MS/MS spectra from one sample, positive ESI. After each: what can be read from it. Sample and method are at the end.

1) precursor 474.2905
59.050 , 30
87.044 , 268 "C4H7O2+"
89.060 , 717 "C4H9O2+"
103.039 , 1000 "C4H7O3+"
103.075 , 38
104.042 , 27
121.086 , 29
131.070 , 122 "C6H11O3+"
133.086 , 600
147.065 , 135 "C6H11O4+"
163.097 , 30
175.097 , 77 "C8H15O4+"
177.112 , 164
191.092 , 54 "C8H15O5+"
207.123 , 42 "C9H19O5+"
221.139 , 35
235.118 , 74 "C10H19O6+"
383.226 , 23
429.233 , 130 "C18H37O11+"
474.290 , 47 "precursor"
-> C20H44NO11+; most likely C20H40O11 as [M+NH4]+. No structure assigned. RT 158 s.
Candidates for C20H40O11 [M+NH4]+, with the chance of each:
  CCOC(=O)COCCOCCOCCOCCOCCOCCOCCOCCO (in silico) 0.19
  none of these 0.81

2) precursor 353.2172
73.065 , 34
87.044 , 165 "C4H7O2+"
89.060 , 1000 "C4H9O2+"
107.070 , 26
131.070 , 28
133.086 , 299
177.112 , 34
-> The ion is C16H33O8+. RT 147 s.
Candidates, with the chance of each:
  Octaethylene glycol, OCCOCCOCCOCCOCCOCCOCCOCCO as [M+H-H2O]+ 0.40
  1,4,7,10,13,16,19,22-octaoxacyclotetracosane, C1COCCOCCOCCOCCOCCOCCOCCO1 as [M+H]+ 0.39
  none of these 0.21

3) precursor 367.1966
59.050 , 73 "C3H7O+"
73.029 , 21
87.044 , 387 "C4H7O2+"
89.060 , 579 "C4H9O2+"
103.039 , 1000 "C4H7O3+"
103.075 , 52 "C5H11O2+"
121.086 , 31
131.070 , 102 "C6H11O3+"
133.086 , 206
147.065 , 97 "C6H11O4+"
175.097 , 30
177.113 , 24
191.092 , 41 "C8H15O5+"
-> C16H31O9+; most likely C16H30O9 as [M+H]+. No structure assigned. RT 145 s.
Candidates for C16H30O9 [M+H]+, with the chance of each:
  O=C1COCCOCCOCCOCCOCCOCCOCCO1 (in silico) 0.17
  none of these 0.83

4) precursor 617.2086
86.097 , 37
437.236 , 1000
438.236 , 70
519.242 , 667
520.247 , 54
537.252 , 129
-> Unknown. RT 153 s.

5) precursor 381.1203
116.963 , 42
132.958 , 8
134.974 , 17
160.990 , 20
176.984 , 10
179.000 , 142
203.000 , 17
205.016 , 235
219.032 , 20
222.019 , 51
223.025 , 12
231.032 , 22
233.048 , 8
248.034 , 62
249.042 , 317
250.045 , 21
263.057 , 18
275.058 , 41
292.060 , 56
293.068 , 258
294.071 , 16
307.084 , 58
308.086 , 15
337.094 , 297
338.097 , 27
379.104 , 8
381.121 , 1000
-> No annotation. RT 134 s.

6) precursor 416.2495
59.050 , 69 "C3H7O+"
70.066 , 34
72.081 , 81
86.097 , 204
87.044 , 416 "C4H7O2+"
88.048 , 28
89.060 , 1000 "C4H9O2+"
90.063 , 38
103.039 , 650 "C4H7O3+"
103.076 , 85 "C5H11O2+"
107.071 , 28
113.060 , 27
114.064 , 23
121.086 , 27
131.070 , 119 "C6H11O3+"
133.086 , 507
147.066 , 142 "C6H11O4+"
157.134 , 88
163.097 , 36
175.098 , 33
177.112 , 138
181.050 , 89 "C9H9O4+"
191.092 , 33
193.122 , 25
198.078 , 32
207.124 , 37
215.104 , 28
232.130 , 22
235.118 , 35
263.017 , 23
269.160 , 27
279.144 , 72
297.157 , 57
309.154 , 23
381.175 , 23
416.252 , 28 "precursor"
-> The ion is C17H38NO10+. RT 142 s.

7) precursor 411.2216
59.050 , 72 "C3H7O+"
73.029 , 33
73.065 , 20
86.060 , 25
87.044 , 499 "C4H7O2+"
89.060 , 880 "C4H9O2+"
99.044 , 21
103.039 , 1000 "C4H7O3+"
103.075 , 60 "C5H11O2+"
107.070 , 35
121.086 , 44 "C5H13O3+"
131.070 , 122 "C6H11O3+"
133.086 , 344
147.065 , 98 "C6H11O4+"
175.097 , 38
177.113 , 32
191.091 , 30
-> C18H35O10+; most likely C18H34O10 as [M+H]+. No structure assigned. RT 156 s.
Candidates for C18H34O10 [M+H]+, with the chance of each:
  O=C1COCCOCCOCCOCCOCCOCCOCCOCCO1 (in silico) 0.15
  none of these 0.85

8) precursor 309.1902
73.065 , 22
87.044 , 107 "C4H7O2+"
89.060 , 1000 "C4H9O2+"
90.063 , 25
103.039 , 23
107.070 , 26
131.071 , 21
133.086 , 379
177.112 , 33
-> C14H29O7+; most likely C14H28O7 as [M+H]+. No structure assigned. RT 135 s.
Candidates, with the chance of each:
  21-Crown-7, C1COCCOCCOCCOCCOCCOCCO1 as [M+H]+ 0.41
  heptaethylene glycol, OCCOCCOCCOCCOCCOCCOCCO as [M+H-H2O]+ 0.40
  none of these 0.19

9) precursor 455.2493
59.050 , 65 "C3H7O+"
73.029 , 21
73.065 , 34
87.044 , 494 "C4H7O2+"
89.060 , 727 "C4H9O2+"
103.039 , 1000 "C4H7O3+"
103.075 , 61 "C5H11O2+"
104.042 , 21
107.071 , 24
117.091 , 23
121.086 , 26
131.071 , 112 "C6H11O3+"
133.086 , 339
147.065 , 80 "C6H11O4+"
159.092 , 36
175.097 , 41 "C8H15O4+"
177.112 , 49
191.092 , 26
447.347 , 39
-> The ion is C20H39O11+. RT 165 s.
Candidates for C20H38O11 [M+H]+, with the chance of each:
  O=C1COCCOCCOCCOCCOCCOCCOCCOCCOCCO1 (in silico) 0.13
  COC(=O)CCOCCOCCOCCOCCOCCOCCOCCC(=O)OC 0.09
  none of these 0.78

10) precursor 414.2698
59.049 , 78 "C3H7O+"
70.065 , 311 "C4H8N+"
71.049 , 48 "C4H7O+"
72.081 , 70 "C4H10N+"
74.097 , 106 "C4H12N+"
84.081 , 78 "C5H10N+"
86.096 , 69 "C5H12N+"
87.044 , 1000 "C4H7O2+"
89.060 , 921 "C4H9O2+"
93.070 , 77 "C7H9+"
103.039 , 54 "C4H7O3+"
131.070 , 246 "C6H11O3+"
131.086 , 250 "C10H11+"
133.086 , 477
175.096 , 213 "C8H15O4+"
177.112 , 87
215.140 , 52
-> Tentative composition C18H40NO9+. This ion alone may not settle the call. RT 139 s.

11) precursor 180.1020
55.055 , 330 "C4H7+"
59.050 , 42 "C3H7O+"
80.050 , 1000 "C5H6N+"
81.053 , 23
83.049 , 198 "C5H7O+"
94.065 , 104 "C6H8N+"
101.060 , 593 "C5H9O2+"
120.081 , 97 "C8H10N+"
135.080 , 34
139.039 , 42
150.092 , 168 "C9H12NO+"
180.102 , 917 "precursor"
-> The ion is C10H14NO2+. RT 144 s.
Candidates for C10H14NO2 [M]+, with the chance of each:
  carboxybutylpyridinium, O=C(O)CCCC[n+]1ccccc1 0.29
  none of these 0.71

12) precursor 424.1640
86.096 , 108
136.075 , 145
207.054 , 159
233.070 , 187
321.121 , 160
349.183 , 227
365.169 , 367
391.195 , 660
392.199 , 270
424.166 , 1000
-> No confident match or formula. RT 151 s.

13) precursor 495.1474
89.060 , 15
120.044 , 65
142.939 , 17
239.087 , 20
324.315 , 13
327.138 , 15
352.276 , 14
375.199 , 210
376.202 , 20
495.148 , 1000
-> No annotation. RT 132 s.

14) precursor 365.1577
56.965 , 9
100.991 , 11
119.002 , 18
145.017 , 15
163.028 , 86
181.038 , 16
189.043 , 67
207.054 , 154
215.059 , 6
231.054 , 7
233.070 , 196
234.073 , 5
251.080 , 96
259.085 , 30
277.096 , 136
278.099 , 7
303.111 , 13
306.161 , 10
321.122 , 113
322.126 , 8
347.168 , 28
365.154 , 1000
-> Not annotated. RT 134 s.

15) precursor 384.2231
58.029 , 29
73.029 , 57 "C3H5O2+"
87.044 , 74 "C4H7O2+"
89.060 , 315 "C4H9O2+"
102.055 , 1000 "C4H8NO2+"
103.039 , 26
131.070 , 29
133.086 , 140
146.081 , 26
177.112 , 24
384.223 , 123 "precursor"
-> C16H34NO9+; most likely C16H33NO9 as [M+H]+. No structure assigned. Class: Carboxylic acids and derivatives. RT 143 s.
Candidates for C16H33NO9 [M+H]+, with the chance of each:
  CNC(=O)OCCOCCOCCOCCOCCOCCOCCO 0.24
  NC(=O)COCCOCCOCCOCCOCCOCCOCCO (in silico) 0.12
  none of these 0.64

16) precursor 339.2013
59.050 , 163 "C3H7O+"
87.044 , 1000 "C4H7O2+"
89.060 , 567 "C4H9O2+"
103.075 , 97 "C5H11O2+"
131.070 , 231 "C6H11O3+"
133.086 , 187
175.097 , 68 "C8H15O4+"
177.112 , 36
-> C15H31O8+; most likely C15H30O8 as [M+H]+. No structure assigned. RT 151 s.
Candidates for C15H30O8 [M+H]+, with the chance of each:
  COCCOCCOCCOCCOCCOCCC(=O)OC 0.32
  none of these 0.68

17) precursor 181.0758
56.965 , 13
71.063 , 11
79.055 , 12
93.070 , 13
111.044 , 17
122.096 , 51
136.076 , 21
138.033 , 19
139.039 , 28
139.050 , 13
153.057 , 12
154.065 , 427 "C11H8N+"
155.068 , 13
160.045 , 14
163.075 , 11
174.057 , 13
176.981 , 16
181.076 , 1000 "precursor"
-> The ion is C12H9N2+. RT 150 s.
Candidates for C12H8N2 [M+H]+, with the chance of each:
  Phenazine, c1ccc2nc3ccccc3nc2c1 0.37
  1,10-Phenanthroline, c1cnc2c(c1)ccc1cccnc12 0.13
  none of these 0.50

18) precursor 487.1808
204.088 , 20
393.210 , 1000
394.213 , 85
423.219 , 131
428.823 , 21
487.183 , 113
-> Unassigned. RT 133 s.

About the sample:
Sample origin: Homo sapiens
MS platform: Q Exactive
Preparation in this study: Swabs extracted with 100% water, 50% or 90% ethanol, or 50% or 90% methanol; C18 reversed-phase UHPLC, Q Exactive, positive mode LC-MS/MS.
Sample metadata: swab type: S1; material: feces; extract: 50% methanol; method: C18 RP-UHPLC Q Exactive positive
Data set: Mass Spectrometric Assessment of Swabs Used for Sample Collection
Keywords: Swab, metabolomics, GNPS, feces
MassIVE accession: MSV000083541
